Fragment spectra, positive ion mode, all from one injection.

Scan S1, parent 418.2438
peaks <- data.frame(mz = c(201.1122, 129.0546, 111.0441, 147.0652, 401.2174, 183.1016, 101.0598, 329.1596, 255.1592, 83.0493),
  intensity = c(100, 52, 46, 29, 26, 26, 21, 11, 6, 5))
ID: Formula C20H32O8, ion [M+NH4]+. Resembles (AA-BD)2 cylic (C1CCCOC(=O)CCCCC(=O)OCCCCOC(=O)CCCCC(=O)O1) but not peak for peak; possibly an isomer. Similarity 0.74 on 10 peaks. RT 511 s.
Peak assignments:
  83.0493 = C5H7O+
  101.0598 = C5H9O2+
  111.0441 = C6H7O2+
  129.0546 = C6H9O3+
  147.0652 = C6H11O4+
  183.1016 = C10H15O3+
  201.1122 = C10H17O4+
  255.1592 = C14H23O4+
  401.2174 = C20H33O8+

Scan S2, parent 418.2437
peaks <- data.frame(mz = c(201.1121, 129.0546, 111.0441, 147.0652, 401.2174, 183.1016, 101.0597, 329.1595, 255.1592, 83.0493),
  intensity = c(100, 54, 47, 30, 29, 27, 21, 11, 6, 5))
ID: Level 3: C20H32O8 | [M+NH4]+ | (AA-BD)2 cylic or isomer | O=C1CCCCC(=O)OCCCCOC(=O)CCCCC(=O)OCCCCO1. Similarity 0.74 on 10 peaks. RT 517 s.
Peak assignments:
  83.0493 = C5H7O+
  101.0597 = C5H9O2+
  111.0441 = C6H7O2+
  129.0546 = C6H9O3+
  147.0652 = C6H11O4+
  183.1016 = C10H15O3+
  201.1121 = C10H17O4+
  255.1592 = C14H23O4+
  401.2174 = C20H33O8+

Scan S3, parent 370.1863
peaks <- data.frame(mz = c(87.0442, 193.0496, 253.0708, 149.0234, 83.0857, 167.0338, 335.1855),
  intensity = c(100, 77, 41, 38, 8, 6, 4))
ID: C18H28NO7+; most likely C18H24O7 as [M+NH4]+. No structure assigned. Likely class: Benzene and substituted derivatives. RT 509 s.
Peak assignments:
  83.0857 = C6H11+
  87.0442 = C4H7O2+
  149.0234 = C8H5O3+
  167.0338 = C8H7O4+
  193.0496 = C10H9O4+
  253.0708 = C12H13O6+

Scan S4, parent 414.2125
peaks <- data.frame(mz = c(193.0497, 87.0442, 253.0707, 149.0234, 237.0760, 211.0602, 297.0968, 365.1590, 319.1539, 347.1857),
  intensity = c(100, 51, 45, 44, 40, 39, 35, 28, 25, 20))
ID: C20H32NO8+; most likely C20H28O8 as [M+NH4]+. No structure assigned. RT 516 s.
Peak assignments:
  87.0442 = C4H7O2+
  149.0234 = C8H5O3+
  193.0497 = C10H9O4+
  211.0602 = C10H11O5+
  237.0760 = C12H13O5+
  253.0707 = C12H13O6+
  297.0968 = C14H17O7+
  319.1539 = C18H23O5+
  365.1590 = C19H25O7+

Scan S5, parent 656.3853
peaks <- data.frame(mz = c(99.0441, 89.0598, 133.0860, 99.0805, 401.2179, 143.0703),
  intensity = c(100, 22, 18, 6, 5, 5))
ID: C30H58NO14+; most likely C30H54O14 as [M+NH4]+. No structure assigned. Likely class: Carboxylic acids and derivatives. RT 513 s.
Peak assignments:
  89.0598 = C4H9O2+
  99.0441 = C5H7O2+
  99.0805 = C6H11O+
  133.0860 = C6H13O3+
  143.0703 = C7H11O3+

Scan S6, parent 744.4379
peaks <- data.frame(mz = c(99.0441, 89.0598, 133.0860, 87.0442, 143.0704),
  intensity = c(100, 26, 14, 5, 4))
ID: C34H66NO16+; most likely C34H62O16 as [M+NH4]+. No structure assigned. RT 514 s.
Peak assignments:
  87.0442 = C4H7O2+
  89.0598 = C4H9O2+
  99.0441 = C5H7O2+
  133.0860 = C6H13O3+
  143.0704 = C7H11O3+

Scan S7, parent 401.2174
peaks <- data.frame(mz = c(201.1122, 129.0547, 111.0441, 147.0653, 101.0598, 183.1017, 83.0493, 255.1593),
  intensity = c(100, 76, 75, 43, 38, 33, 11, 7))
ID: The ion is C20H33O8+. RT 511 s.
Peak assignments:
  83.0493 = C5H7O+
  101.0598 = C5H9O2+
  111.0441 = C6H7O2+
  129.0547 = C6H9O3+
  147.0653 = C6H11O4+
  183.1017 = C10H15O3+
  201.1122 = C10H17O4+
  255.1593 = C14H23O4+

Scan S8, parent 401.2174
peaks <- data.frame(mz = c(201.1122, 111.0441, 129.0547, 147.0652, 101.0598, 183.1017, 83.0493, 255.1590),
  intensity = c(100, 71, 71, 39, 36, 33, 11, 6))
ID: The ion is C20H33O8+. RT 517 s.
Peak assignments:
  83.0493 = C5H7O+
  101.0598 = C5H9O2+
  111.0441 = C6H7O2+
  129.0547 = C6H9O3+
  147.0652 = C6H11O4+
  183.1017 = C10H15O3+
  201.1122 = C10H17O4+
  255.1590 = C14H23O4+

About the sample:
Source given for the study: environmental samples
Mass spectrometer: Q Exactive
Study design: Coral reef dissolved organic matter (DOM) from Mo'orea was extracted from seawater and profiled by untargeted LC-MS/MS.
Setting: coral reef, Mo'orea
Method: Q Exactive LC-MS/MS, PPL extract
Material: seawater DOM (PPL extract)
Dataset: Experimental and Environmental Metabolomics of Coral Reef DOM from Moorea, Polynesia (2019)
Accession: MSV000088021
